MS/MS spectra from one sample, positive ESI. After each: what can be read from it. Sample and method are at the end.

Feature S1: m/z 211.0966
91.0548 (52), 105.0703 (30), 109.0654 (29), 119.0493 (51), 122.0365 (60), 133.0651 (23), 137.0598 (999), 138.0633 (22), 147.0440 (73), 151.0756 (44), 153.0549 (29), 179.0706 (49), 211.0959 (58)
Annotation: Assigned ions: 147.0440 C9H7O2+, 137.0598 C8H9O2+, 119.0493 C8H7O+, 91.0548 C7H7+. C11H15O4+; most likely C11H14O4 as [M+H]+. No structure assigned. Class: Phenols. Energy setting: 27.5.
Possible structures for C11H14O4 [M+H]+ (probability): COC(=O)CCc1ccc(O)c(OC)c1 (0.49); other (0.51)

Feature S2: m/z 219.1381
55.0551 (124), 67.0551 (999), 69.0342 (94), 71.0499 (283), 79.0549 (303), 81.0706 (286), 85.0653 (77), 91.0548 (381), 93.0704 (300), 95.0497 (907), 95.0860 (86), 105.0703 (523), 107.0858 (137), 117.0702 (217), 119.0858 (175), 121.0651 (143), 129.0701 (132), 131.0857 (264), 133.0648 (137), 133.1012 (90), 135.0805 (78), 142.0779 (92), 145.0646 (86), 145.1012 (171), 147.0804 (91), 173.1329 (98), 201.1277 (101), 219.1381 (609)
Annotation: Composition C14H19O2+; not identified further. Energy setting: 27.5.

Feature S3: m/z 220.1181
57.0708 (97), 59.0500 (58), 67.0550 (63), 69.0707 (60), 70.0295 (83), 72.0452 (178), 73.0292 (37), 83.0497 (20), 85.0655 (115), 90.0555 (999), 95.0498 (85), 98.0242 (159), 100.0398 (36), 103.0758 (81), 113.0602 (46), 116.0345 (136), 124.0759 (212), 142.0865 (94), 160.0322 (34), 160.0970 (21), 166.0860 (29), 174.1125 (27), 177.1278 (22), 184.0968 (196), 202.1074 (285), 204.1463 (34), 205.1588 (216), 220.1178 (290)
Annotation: Fragment formulas: 202.1074 C9H16NO4+, 90.0555 C3H8NO2+. [M+H]+ of pantothenic acid (C9H17NO5); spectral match. CC(C)(CO)C(O)C(=O)NCCC(=O)O Isomers are not excluded. Energy setting: 27.5.

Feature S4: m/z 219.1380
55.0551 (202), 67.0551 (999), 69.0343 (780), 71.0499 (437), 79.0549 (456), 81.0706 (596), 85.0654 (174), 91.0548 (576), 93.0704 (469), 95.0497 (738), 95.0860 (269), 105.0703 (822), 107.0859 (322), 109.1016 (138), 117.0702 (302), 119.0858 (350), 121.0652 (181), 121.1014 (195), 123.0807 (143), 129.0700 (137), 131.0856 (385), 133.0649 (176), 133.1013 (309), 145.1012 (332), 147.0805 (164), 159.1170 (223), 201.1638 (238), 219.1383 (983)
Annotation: Composition C14H19O2+; not identified further. Energy setting: 27.5.

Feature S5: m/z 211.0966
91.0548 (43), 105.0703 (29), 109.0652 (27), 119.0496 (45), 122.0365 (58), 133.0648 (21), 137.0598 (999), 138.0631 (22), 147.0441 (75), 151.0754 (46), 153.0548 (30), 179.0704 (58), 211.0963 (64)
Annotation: C11H15O4+; most likely C11H14O4 as [M+H]+. No structure assigned. Energy setting: 27.5.
Possible structures for C11H14O4 [M+H]+ (probability): COC(=O)CCc1ccc(O)c(OC)c1 (0.49); other (0.51)

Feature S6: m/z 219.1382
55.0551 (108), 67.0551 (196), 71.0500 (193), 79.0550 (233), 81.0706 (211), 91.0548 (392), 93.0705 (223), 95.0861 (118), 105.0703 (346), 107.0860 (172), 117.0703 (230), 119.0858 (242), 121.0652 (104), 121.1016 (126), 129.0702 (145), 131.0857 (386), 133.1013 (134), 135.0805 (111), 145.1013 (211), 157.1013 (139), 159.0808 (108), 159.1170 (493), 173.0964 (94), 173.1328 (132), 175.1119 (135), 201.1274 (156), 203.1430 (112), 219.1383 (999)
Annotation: Composition C14H19O2+; not identified further. Energy setting: 27.5.

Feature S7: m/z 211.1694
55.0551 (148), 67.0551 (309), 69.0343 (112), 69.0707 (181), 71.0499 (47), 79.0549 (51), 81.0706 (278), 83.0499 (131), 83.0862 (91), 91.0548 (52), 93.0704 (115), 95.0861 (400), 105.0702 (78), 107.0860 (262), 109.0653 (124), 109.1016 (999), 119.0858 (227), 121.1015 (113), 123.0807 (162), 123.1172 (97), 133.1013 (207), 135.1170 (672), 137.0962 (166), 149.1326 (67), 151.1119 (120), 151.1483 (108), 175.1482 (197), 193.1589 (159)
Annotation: Peaks explained: 135.1170 C10H15+, 109.1016 C8H13+, 107.0860 C8H11+, 95.0861 C7H11+, 81.0706 C6H9+, 67.0551 C5H7+. Composition C13H23O2+; not identified further. Energy setting: 27.5.

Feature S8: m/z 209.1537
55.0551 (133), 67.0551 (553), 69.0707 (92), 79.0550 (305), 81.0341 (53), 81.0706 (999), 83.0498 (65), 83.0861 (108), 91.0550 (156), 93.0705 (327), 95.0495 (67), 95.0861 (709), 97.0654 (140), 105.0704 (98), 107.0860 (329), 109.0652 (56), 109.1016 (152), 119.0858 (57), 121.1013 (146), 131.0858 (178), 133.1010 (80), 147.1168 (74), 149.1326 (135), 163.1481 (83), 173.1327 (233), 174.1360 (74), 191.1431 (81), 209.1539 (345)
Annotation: Peaks explained: 107.0860 C8H11+, 95.0861 C7H11+, 81.0706 C6H9+, 67.0551 C5H7+. Composition C13H21O2+; not identified further. Energy setting: 27.5.

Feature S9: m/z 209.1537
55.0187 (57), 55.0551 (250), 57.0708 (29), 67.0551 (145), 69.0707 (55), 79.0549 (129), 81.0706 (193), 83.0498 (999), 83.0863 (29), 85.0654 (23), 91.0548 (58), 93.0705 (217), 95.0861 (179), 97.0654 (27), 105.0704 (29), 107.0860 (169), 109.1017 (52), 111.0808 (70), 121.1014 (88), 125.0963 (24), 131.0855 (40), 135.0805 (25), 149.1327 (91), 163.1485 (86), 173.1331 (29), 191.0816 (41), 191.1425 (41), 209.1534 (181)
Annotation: Composition C13H21O2+; not identified further. Energy setting: 27.5.

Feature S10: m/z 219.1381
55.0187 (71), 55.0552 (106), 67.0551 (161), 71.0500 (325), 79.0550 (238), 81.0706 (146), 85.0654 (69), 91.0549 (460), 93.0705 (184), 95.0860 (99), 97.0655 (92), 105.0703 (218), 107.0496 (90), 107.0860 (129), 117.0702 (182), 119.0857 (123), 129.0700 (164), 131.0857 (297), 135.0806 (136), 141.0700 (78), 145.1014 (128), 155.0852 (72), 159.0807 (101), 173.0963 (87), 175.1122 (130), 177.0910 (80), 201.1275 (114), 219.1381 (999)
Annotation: Composition C14H19O2+; not identified further. Energy setting: 27.5.

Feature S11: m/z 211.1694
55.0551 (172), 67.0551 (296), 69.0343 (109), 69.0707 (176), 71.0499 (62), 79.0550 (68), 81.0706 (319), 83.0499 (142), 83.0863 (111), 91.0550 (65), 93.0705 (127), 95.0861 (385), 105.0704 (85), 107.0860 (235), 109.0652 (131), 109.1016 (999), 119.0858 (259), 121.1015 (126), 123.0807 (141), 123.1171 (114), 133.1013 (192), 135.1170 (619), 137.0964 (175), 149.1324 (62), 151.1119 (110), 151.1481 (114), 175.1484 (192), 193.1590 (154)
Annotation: Peaks explained: 135.1170 C10H15+, 109.1016 C8H13+, 95.0861 C7H11+, 81.0706 C6H9+. Composition C13H23O2+; not identified further. Energy setting: 27.5.

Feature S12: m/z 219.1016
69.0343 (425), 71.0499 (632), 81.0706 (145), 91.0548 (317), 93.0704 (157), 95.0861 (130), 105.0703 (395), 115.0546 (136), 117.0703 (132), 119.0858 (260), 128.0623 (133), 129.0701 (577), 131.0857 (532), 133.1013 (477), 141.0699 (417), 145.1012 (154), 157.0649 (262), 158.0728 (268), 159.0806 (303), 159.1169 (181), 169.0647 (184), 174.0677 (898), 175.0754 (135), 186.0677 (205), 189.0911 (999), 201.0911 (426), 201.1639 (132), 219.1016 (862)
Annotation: Composition C13H15O3+; not identified further. Energy setting: 27.5.

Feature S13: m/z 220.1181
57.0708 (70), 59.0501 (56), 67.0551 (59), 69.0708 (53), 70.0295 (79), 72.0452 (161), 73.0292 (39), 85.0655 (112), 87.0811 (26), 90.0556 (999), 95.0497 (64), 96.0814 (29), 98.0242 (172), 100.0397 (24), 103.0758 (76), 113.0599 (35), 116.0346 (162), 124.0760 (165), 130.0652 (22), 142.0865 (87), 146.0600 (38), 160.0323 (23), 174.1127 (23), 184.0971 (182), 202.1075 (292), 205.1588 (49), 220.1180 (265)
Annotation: Assigned ions: 202.1075 C9H16NO4+, 184.0971 C9H14NO3+, 124.0760 C7H10NO+, 116.0346 C4H6NO3+, 98.0242 C4H4NO2+, 90.0556 C3H8NO2+. Putatively pantothenic acid (C9H17NO5, [M+H]+): OC(=O)CCNC(=O)C(O)C(C)(C)CO. Energy setting: 27.5.

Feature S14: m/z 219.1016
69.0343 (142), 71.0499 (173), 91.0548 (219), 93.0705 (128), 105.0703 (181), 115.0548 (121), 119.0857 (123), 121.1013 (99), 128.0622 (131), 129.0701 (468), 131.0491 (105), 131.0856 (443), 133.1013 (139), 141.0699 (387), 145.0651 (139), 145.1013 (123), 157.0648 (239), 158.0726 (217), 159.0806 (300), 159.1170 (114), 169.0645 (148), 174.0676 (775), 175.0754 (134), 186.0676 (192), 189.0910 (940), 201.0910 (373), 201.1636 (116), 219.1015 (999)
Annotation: Composition C13H15O3+; not identified further. Energy setting: 27.5.

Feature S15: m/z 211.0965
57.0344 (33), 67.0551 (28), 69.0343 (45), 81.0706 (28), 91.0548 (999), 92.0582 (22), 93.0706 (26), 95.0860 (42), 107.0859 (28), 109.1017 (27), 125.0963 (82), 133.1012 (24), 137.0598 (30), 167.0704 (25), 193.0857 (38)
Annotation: Fragments: 125.0963 C8H13O+, 95.0860 C7H11+, 91.0548 C7H7+, 69.0343 C4H5O+. C11H15O4+; most likely C11H14O4 as [M+H]+. No structure assigned. Energy setting: 27.5.
Possible structures for C11H14O4 [M+H]+ (probability): 1-O-(Phenylacetyl)glycerol, O=C(Cc1ccccc1)OCC(O)CO (0.21); other (0.79)

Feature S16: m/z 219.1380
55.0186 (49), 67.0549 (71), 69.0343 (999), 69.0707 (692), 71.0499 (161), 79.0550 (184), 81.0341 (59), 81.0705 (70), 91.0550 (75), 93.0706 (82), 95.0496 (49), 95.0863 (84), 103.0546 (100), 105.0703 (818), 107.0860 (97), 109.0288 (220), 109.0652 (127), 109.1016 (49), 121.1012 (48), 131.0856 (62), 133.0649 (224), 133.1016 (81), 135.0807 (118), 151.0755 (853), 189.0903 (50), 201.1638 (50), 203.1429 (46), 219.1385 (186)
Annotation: Composition C14H19O2+; not identified further. Energy setting: 27.5.

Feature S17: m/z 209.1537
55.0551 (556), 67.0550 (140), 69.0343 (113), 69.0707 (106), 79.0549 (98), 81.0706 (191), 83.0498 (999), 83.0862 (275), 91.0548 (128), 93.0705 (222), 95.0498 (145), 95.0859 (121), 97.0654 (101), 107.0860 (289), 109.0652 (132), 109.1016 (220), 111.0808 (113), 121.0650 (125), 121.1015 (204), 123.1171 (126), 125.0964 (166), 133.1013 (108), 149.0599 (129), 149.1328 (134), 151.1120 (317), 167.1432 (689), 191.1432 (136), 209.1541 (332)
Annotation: Composition C13H21O2+; not identified further. Energy setting: 27.5.

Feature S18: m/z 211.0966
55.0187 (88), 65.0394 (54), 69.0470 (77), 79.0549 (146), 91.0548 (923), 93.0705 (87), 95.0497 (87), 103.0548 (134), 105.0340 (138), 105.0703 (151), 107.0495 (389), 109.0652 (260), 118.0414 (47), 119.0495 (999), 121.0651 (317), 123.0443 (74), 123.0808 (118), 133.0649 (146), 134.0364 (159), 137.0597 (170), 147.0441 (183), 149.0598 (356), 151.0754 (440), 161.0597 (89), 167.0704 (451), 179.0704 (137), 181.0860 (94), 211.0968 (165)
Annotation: Composition C11H15O4+; not identified further. Energy setting: 27.5.

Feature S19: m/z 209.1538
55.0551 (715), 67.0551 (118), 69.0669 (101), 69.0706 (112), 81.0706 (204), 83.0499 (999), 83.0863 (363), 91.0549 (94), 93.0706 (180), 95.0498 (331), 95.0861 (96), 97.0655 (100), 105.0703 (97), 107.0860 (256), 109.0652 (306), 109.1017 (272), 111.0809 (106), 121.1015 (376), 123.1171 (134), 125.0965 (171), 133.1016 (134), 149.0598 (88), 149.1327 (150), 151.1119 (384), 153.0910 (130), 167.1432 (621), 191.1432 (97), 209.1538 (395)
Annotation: Peaks explained: 167.1432 C11H19O+, 83.0499 C5H7O+, 55.0551 C4H7+. Composition C13H21O2+; not identified further. Energy setting: 27.5.

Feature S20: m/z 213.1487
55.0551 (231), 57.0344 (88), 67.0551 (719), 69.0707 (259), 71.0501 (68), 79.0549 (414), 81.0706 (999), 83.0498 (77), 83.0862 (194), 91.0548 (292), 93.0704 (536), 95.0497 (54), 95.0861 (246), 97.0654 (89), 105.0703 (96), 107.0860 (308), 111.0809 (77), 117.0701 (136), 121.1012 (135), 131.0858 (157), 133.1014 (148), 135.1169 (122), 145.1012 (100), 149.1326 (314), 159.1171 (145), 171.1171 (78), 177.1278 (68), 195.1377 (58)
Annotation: Composition C12H21O3+; not identified further. Energy setting: 27.5.
Possible structures for C12H22O4 [M+H-H2O]+ (probability): Dodecanedioic acid, O=C(O)CCCCCCCCCCC(=O)O (0.13); other (0.87)

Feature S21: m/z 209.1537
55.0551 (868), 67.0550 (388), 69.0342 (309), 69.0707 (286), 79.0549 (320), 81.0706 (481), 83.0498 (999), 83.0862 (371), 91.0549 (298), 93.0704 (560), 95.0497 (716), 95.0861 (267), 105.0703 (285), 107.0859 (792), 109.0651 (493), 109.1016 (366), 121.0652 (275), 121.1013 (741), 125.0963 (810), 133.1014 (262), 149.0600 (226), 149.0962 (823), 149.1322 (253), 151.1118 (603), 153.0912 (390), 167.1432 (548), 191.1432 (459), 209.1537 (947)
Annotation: Main product ions: 83.0498 C5H7O+, 55.0551 C4H7+. Composition C13H21O2+; not identified further. Energy setting: 27.5.

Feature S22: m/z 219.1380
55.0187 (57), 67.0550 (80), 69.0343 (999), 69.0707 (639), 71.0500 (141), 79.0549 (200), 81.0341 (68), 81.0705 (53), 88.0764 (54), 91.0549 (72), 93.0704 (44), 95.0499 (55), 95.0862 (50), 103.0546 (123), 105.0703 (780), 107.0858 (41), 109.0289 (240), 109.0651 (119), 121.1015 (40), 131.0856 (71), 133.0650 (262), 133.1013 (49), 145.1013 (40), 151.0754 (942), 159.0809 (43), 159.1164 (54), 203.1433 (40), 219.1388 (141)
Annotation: Fragments: 151.0754 C9H11O2+, 105.0703 C8H9+, 69.0707 C5H9+, 69.0343 C4H5O+. Composition C14H19O2+; not identified further. Energy setting: 27.5.

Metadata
Study organism: Platycodon grandiflorus
Instrument: Q Exactive
Dataset: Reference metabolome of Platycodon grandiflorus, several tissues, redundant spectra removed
